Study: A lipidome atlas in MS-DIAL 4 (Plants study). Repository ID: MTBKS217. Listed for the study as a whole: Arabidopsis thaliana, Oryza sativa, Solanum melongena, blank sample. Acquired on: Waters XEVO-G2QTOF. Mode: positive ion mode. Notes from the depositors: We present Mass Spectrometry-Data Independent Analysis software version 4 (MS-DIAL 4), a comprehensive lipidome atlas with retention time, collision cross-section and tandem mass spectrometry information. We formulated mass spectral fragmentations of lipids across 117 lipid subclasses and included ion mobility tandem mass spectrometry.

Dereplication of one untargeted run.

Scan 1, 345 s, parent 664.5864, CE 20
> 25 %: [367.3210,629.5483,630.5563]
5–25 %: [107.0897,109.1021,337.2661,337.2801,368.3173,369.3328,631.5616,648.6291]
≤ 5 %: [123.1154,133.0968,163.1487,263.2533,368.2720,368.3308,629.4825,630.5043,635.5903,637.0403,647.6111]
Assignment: C41H78NO5+; most likely C41H74O5 as [M+NH4]+. No structure assigned. Likely class: Glycerolipids. Confidence 0.94.
Peak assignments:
629.5483 C41H73O4+ (loss of H2O + NH3)
368.3173 C22H42NO3+
367.3210 C23H43O3+
163.1487 C12H19+
109.1021 C8H13+

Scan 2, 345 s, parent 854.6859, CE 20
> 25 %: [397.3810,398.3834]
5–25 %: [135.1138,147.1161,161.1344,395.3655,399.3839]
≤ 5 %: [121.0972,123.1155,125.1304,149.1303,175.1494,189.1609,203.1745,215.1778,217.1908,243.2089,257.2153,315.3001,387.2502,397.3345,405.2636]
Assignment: C53H92NO7+; most likely C53H88O7 as [M+NH4]+. No structure assigned. Likely class: Steroids and steroid derivatives. Confidence 0.93.
Structure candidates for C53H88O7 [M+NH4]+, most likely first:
CCCCCC=CCC=CCC=CCCCCC(=O)OCC1OC(OC2CCC3(C)C(=CCC4C3CCC3(C)C(C(C)CCC(CC)C(C)C)CCC43)C2)C(O)C(O)C1O (in silico), p=0.15
none of these, p=0.85
Peak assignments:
397.3810 C29H49+
395.3655 C29H47+
147.1161 C11H15+

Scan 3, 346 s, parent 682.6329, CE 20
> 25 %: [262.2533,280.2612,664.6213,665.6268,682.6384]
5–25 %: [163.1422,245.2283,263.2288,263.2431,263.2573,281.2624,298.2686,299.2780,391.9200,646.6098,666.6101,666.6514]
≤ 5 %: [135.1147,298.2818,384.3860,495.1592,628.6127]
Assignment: C42H84NO5+; most likely C42H83NO5 as [M+H]+. No structure assigned. Likely class: Sphingolipids. Confidence 0.96.
Peak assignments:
682.6384 precursor
664.6213 C42H82NO4+ (loss of H2O)
646.6098 C42H80NO3+ (loss of 2 H2O)
384.3860 C24H50NO2+
280.2612 C18H34NO+
262.2533 C18H32N+

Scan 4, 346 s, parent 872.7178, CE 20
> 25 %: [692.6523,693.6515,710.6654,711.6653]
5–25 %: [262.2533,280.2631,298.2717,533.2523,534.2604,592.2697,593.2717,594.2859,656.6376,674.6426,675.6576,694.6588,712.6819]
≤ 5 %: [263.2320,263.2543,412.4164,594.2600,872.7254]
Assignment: C50H98NO10+; most likely C50H97NO10 as [M+H]+. No structure assigned. Likely class: Sphingolipids. Confidence 0.97.
Peak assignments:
872.7254 precursor
712.6819 C44H90NO5+
711.6653 C48H87O3+
710.6654 C44H88NO5+
693.6515 C48H85O2+
692.6523 C44H86NO4+
674.6426 C44H84NO3+
412.4164 C26H54NO2+
298.2717 C18H36NO2+
280.2631 C18H34NO+
262.2533 C18H32N+

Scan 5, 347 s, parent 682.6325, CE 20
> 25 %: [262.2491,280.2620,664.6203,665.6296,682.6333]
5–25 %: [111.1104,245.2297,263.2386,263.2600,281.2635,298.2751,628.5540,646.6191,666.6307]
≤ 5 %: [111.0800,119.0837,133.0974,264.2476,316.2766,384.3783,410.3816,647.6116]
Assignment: C42H84NO5+; most likely C42H83NO5 as [M+H]+. No structure assigned. Likely class: Sphingolipids. Confidence 0.97.
Peak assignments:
682.6333 precursor
664.6203 C42H82NO4+ (loss of H2O)
298.2751 C18H36NO2+
280.2620 C18H34NO+
263.2386 C18H31O+

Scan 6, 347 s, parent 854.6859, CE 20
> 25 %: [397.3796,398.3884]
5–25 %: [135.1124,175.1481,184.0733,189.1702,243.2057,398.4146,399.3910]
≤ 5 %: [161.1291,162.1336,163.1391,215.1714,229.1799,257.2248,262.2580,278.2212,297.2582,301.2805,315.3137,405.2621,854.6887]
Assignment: C53H92NO7+; most likely C53H88O7 as [M+NH4]+. No structure assigned. Likely class: Steroids and steroid derivatives. Confidence 0.98.
Structure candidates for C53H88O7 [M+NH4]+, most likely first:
CCCCCC=CCC=CCC=CCCCCC(=O)OCC1OC(OC2CCC3(C)C(=CCC4C3CCC3(C)C(C(C)CCC(CC)C(C)C)CCC43)C2)C(O)C(O)C1O (in silico), p=0.20
CCCCCCC=CCC=CCCCCCCCC(=O)OCC1OC(OC2CCC3(C)C(=CCC4C3CCC3(C)C(C(C)C=CC(C)C(C)C)CCC43)C2)C(O)C(O)C1O, p=0.06
none of these, p=0.74
Peak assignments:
854.6887 precursor
397.3796 C29H49+
257.2248 C19H29+
175.1481 C13H19+

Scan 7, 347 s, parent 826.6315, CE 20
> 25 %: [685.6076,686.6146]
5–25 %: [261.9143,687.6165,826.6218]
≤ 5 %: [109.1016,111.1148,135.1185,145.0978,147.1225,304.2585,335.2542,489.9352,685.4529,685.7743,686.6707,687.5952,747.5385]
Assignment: phosphatidylethanolamine; PE 42:3; C47H88NO8P; [M+H]+. Only the total of carbons and double bonds is known.

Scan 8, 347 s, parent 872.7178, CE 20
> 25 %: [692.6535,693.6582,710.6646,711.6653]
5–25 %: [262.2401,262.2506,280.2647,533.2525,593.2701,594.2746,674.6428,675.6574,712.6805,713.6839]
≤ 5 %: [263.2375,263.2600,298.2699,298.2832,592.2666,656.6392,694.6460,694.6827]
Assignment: C50H98NO10+; most likely C50H97NO10 as [M+H]+. No structure assigned. Likely class: Sphingolipids. Confidence 0.97.
Peak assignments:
712.6805 C44H90NO5+
711.6653 C48H87O3+
710.6646 C44H88NO5+
694.6460 C47H84NO2+
692.6535 C44H86NO4+
674.6428 C44H84NO3+
280.2647 C18H34NO+
263.2375 C18H31O+
262.2506 C18H32N+

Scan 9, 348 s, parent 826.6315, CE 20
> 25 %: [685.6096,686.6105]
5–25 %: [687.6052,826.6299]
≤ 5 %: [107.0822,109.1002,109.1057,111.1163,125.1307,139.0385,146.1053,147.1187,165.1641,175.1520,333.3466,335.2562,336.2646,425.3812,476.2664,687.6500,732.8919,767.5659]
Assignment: phosphatidylethanolamine; PE 42:3; C47H88NO8P; [M+H]+.
Peak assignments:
826.6299 precursor
687.6052 C41H84O5P+
685.6096 C45H81O4+

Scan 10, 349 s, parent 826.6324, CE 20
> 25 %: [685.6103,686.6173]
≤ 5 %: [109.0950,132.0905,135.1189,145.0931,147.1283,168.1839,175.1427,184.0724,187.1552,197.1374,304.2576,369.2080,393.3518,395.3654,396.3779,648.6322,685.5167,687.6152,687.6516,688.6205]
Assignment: phosphatidylethanolamine; PE 42:3; C47H88NO8P; [M+H]+.
Peak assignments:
686.6173 C41H85NO4P+
685.6103 C45H81O4+

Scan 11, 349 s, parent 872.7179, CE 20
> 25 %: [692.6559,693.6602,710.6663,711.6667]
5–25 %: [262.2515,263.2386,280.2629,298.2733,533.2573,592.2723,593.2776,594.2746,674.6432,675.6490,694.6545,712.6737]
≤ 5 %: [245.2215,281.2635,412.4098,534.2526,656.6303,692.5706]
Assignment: C50H98NO10+; most likely C50H97NO10 as [M+H]+. No structure assigned. Likely class: Sphingolipids. Confidence 0.99.
Peak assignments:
711.6667 C48H87O3+
710.6663 C44H88NO5+
694.6545 C47H84NO2+
692.6559 C44H86NO4+
674.6432 C44H84NO3+
298.2733 C18H36NO2+
280.2629 C18H34NO+
263.2386 C18H31O+
262.2515 C18H32N+

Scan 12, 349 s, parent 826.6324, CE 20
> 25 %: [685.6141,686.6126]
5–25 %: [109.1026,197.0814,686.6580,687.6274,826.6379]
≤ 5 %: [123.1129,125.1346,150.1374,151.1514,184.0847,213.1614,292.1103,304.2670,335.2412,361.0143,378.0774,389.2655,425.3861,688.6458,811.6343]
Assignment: [M+H]+ of PE 42:3, C47H88NO8P (rule-based lipid annotation).
Peak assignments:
826.6379 precursor
687.6274 C45H83O4+
685.6141 C45H81O4+
197.0814 C10H13O4+

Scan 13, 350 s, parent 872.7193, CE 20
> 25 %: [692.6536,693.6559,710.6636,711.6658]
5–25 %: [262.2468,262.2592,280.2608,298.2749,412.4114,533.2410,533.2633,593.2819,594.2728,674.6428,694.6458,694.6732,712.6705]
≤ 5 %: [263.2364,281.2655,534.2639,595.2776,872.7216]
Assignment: C50H98NO10+; most likely C50H97NO10 as [M+H]+. No structure assigned. Likely class: Sphingolipids. Confidence 0.97.
Peak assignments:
872.7216 precursor
710.6636 C44H88NO5+
694.6732 C44H88NO4+
694.6458 C47H84NO2+
693.6559 C48H85O2+
692.6536 C44H86NO4+
674.6428 C44H84NO3+
412.4114 C26H54NO2+
298.2749 C18H36NO2+

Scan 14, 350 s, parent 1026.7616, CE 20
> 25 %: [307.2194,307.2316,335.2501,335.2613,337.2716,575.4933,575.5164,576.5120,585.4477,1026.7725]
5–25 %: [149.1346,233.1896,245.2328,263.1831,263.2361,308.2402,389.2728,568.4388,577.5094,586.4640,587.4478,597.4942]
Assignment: No annotation.

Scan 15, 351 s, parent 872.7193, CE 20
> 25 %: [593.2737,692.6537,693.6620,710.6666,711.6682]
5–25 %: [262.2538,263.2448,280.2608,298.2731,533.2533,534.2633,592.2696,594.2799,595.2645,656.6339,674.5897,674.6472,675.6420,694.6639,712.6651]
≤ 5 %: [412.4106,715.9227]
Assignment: C50H98NO10+; most likely C50H97NO10 as [M+H]+. No structure assigned. Likely class: Sphingolipids. Confidence 0.97.
Peak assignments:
712.6651 C47H86NO3+
711.6682 C48H87O3+
710.6666 C44H88NO5+
692.6537 C44H86NO4+
675.6420 C48H83O+
674.6472 C44H84NO3+
674.5897 C39H80NO7+
298.2731 C18H36NO2+
262.2538 C18H32N+

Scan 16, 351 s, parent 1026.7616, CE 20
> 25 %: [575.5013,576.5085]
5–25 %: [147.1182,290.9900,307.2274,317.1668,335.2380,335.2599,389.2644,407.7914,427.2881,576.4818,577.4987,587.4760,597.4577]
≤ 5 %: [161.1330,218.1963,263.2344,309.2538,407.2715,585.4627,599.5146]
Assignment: Not annotated.

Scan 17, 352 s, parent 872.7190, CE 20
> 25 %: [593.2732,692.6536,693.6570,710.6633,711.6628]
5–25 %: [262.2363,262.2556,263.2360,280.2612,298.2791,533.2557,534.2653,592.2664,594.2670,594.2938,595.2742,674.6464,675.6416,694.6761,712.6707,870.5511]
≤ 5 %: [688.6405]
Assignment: C50H98NO10+; most likely C50H97NO10 as [M+H]+. No structure assigned. Likely class: Sphingolipids. Confidence 0.95.
Peak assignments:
711.6628 C48H87O3+
710.6633 C44H88NO5+
693.6570 C48H85O2+
692.6536 C44H86NO4+
688.6405 C41H86NO6+
675.6416 C48H83O+
674.6464 C44H84NO3+
280.2612 C18H34NO+
263.2360 C18H31O+
262.2363 C14H32NO3+

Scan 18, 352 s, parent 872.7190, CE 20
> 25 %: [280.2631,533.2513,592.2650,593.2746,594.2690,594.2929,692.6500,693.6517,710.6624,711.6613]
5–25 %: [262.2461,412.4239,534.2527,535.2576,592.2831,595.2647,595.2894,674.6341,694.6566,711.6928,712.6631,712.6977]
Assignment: C50H98NO10+; most likely C50H97NO10 as [M+H]+. No structure assigned. Likely class: Sphingolipids. Confidence 0.94.
Peak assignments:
711.6613 C48H87O3+
710.6624 C44H88NO5+
693.6517 C48H85O2+
692.6500 C44H86NO4+
280.2631 C18H34NO+

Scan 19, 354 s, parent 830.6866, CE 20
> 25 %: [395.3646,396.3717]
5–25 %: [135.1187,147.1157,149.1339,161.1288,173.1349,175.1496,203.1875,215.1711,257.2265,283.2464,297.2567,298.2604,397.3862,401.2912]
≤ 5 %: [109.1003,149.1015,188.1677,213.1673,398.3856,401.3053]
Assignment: C51H92NO7+; most likely C51H88O7 as [M+NH4]+. No structure assigned. Likely class: Steroids and steroid derivatives. Confidence 0.99.
Structure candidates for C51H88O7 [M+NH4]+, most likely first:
16:0-Glc-Stigmasterol, CCCCCCCCCCCCCCCC(=O)OCC1OC(OC2CCC3(C)C(=CCC4C3CCC3(C)C(C(C)C=CC(CC)C(C)C)CCC43)C2)C(O)C(O)C1O, p=0.30
Isofucosterol 3-O-[6-O-Hexadecanoyl-b-glucopyranoside], CC=C(CCC(C)C1CCC2C3CC=C4CC(OC5OC(COC(=O)CCCCCCCCCCCCCCC)C(O)C(O)C5O)CCC4(C)C3CCC12C)C(C)C, p=0.11
cholesteryl 6-O-oleoyl-glucoside, CCCCCCCCC=CCCCCCCCC(=O)OCC1OC(OC2CCC3(C)C(=CCC4C3CCC3(C)C(C(C)CCCC(C)C)CCC43)C2)C(O)C(O)C1O, p=0.09
CCCCCCCCCCCCCCCCC(=O)OCC1OC(OC2CCC3(C)C(=CCC4C3CCC3(C)C(C(C)C=CC(C)C(C)C)CCC43)C2)C(O)C(O)C1O, p=0.04
C=C(C)C(CC)CCC(C)C1CCC2C3CC=C4CC(OC5OC(COC(=O)CCCCCCCCCCCCCCC)C(O)C(O)C5O)CCC4(C)C3CCC12C, p=0.03
none of these, p=0.43
Peak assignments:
401.3053 C26H41O3+
401.2912 C22H41O6+
395.3646 C29H47+
297.2567 C22H33+
257.2265 C19H29+
147.1157 C11H15+
109.1003 C8H13+

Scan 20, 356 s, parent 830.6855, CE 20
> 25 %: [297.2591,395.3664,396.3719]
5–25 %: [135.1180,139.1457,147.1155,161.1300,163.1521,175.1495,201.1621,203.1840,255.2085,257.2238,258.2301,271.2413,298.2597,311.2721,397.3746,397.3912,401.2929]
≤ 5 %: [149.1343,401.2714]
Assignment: [M+NH4]+ of C51H88O7; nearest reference C1(OC2CCC3(C)C(=CCC4C3CCC3(C)C(C(C)C=CC(CC)C(C)C)CCC43)C2)OC(COC(=O)CCCCCCCCCCCCCCC)C(O)C(O)C1O, or a close isomer. The spectrum does not place double bonds or branches. Compound class: Lipids and lipid-like molecules / Steroids and steroid derivatives.
Peak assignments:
395.3664 C29H47+
311.2721 C23H35+
297.2591 C22H33+
271.2413 C20H31+
255.2085 C19H27+
147.1155 C11H15+

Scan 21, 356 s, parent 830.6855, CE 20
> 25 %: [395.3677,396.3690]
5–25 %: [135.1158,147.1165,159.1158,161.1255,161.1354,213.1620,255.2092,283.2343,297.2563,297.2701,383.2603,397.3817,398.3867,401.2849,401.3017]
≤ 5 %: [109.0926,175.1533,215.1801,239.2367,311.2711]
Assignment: C51H92NO7+; most likely C51H88O7 as [M+NH4]+. No structure assigned. Likely class: Steroids and steroid derivatives. Confidence 0.99.
Structure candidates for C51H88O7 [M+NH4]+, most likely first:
16:0-Glc-Stigmasterol, CCCCCCCCCCCCCCCC(=O)OCC1OC(OC2CCC3(C)C(=CCC4C3CCC3(C)C(C(C)C=CC(CC)C(C)C)CCC43)C2)C(O)C(O)C1O, p=0.30
Isofucosterol 3-O-[6-O-Hexadecanoyl-b-glucopyranoside], CC=C(CCC(C)C1CCC2C3CC=C4CC(OC5OC(COC(=O)CCCCCCCCCCCCCCC)C(O)C(O)C5O)CCC4(C)C3CCC12C)C(C)C, p=0.10
CCCCCCCCCCCCCCCCC(=O)OCC1OC(OC2CCC3(C)C(=CCC4C3CCC3(C)C(C(C)C=CC(C)C(C)C)CCC43)C2)C(O)C(O)C1O, p=0.05
cholesteryl 6-O-oleoyl-glucoside, CCCCCCCCC=CCCCCCCCC(=O)OCC1OC(OC2CCC3(C)C(=CCC4C3CCC3(C)C(C(C)CCCC(C)C)CCC43)C2)C(O)C(O)C1O, p=0.04
C=C(C)C(CC)CCC(C)C1CCC2C3CC=C4CC(OC5OC(COC(=O)CCCCCCCCCCCCCCC)C(O)C(O)C5O)CCC4(C)C3CCC12C, p=0.04
none of these, p=0.47
Peak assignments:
401.3017 C26H41O3+
401.2849 C29H37O+
397.3817 C29H49+
395.3677 C29H47+
311.2711 C23H35+
297.2563 C22H33+
255.2092 C19H27+
239.2367 C16H31O+
215.1801 C16H23+
213.1620 C16H21+
159.1158 C12H15+
147.1165 C11H15+

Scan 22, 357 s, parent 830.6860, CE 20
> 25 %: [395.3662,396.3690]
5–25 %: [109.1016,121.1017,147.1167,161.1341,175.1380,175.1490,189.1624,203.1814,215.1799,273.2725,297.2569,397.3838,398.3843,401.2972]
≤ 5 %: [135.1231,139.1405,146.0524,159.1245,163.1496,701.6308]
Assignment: C51H92NO7+; most likely C51H88O7 as [M+NH4]+. No structure assigned. Likely class: Steroids and steroid derivatives. Confidence 0.99.
Structure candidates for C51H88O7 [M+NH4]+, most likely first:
16:0-Glc-Stigmasterol, CCCCCCCCCCCCCCCC(=O)OCC1OC(OC2CCC3(C)C(=CCC4C3CCC3(C)C(C(C)C=CC(CC)C(C)C)CCC43)C2)C(O)C(O)C1O, p=0.30
Isofucosterol 3-O-[6-O-Hexadecanoyl-b-glucopyranoside], CC=C(CCC(C)C1CCC2C3CC=C4CC(OC5OC(COC(=O)CCCCCCCCCCCCCCC)C(O)C(O)C5O)CCC4(C)C3CCC12C)C(C)C, p=0.12
cholesteryl 6-O-oleoyl-glucoside, CCCCCCCCC=CCCCCCCCC(=O)OCC1OC(OC2CCC3(C)C(=CCC4C3CCC3(C)C(C(C)CCCC(C)C)CCC43)C2)C(O)C(O)C1O, p=0.06
CCCCCCCCCCCCCCCCC(=O)OCC1OC(OC2CCC3(C)C(=CCC4C3CCC3(C)C(C(C)C=CC(C)C(C)C)CCC43)C2)C(O)C(O)C1O, p=0.05
C=C(C)C(CC)CCC(C)C1CCC2C3CC=C4CC(OC5OC(COC(=O)CCCCCCCCCCCCCCC)C(O)C(O)C5O)CCC4(C)C3CCC12C, p=0.05
none of these, p=0.42
Peak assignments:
701.6308 C42H85O7+
397.3838 C29H49+
395.3662 C29H47+
297.2569 C22H33+
215.1799 C16H23+
189.1624 C14H21+
175.1490 C13H19+
147.1167 C11H15+
109.1016 C8H13+

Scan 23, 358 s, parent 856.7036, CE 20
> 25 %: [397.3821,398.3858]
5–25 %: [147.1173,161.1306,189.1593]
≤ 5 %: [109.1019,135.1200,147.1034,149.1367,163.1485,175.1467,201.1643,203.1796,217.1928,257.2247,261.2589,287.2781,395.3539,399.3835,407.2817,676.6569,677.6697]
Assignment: Level 3: C53H90O7 | [M+NH4]+ | *OCC1OC(OC2CCC3(C)C(=CCC4C3CCC3(C)C(C(C)CCC(CC)C(C)C)CCC43)C2)C(O)C(O)C1O with * = one 18:2 acyl chain or isomer.
Peak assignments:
399.3835 C25H51O3+
397.3821 C29H49+
203.1796 C15H23+
175.1467 C13H19+
147.1173 C11H15+
109.1019 C8H13+

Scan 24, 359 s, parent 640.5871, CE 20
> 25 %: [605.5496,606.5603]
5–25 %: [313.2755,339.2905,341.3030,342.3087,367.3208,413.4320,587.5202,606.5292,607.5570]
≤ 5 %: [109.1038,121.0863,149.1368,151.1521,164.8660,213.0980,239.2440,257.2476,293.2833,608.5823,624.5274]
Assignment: diacylglycerol; DG 36:1; C39H74O5; [M+NH4]+.
Peak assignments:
605.5496 C39H73O4+ (loss of H2O + NH3)
413.4320 C27H57O2+
367.3208 C23H43O3+
341.3030 C21H41O3+
339.2905 C21H39O3+

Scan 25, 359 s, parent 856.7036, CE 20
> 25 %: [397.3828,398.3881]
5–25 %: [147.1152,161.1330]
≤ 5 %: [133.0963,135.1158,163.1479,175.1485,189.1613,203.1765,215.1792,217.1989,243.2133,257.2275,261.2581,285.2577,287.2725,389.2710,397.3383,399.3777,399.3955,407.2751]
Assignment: C53H90O7, [M+NH4]+: *OCC1OC(OC2CCC3(C)C(=CCC4C3CCC3(C)C(C(C)CCC(CC)C(C)C)CCC43)C2)C(O)C(O)C1O with * = one 18:2 acyl chain or an isomer (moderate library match).
Peak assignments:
407.2751 C31H35+
397.3828 C29H49+
175.1485 C13H19+
161.1330 C12H17+
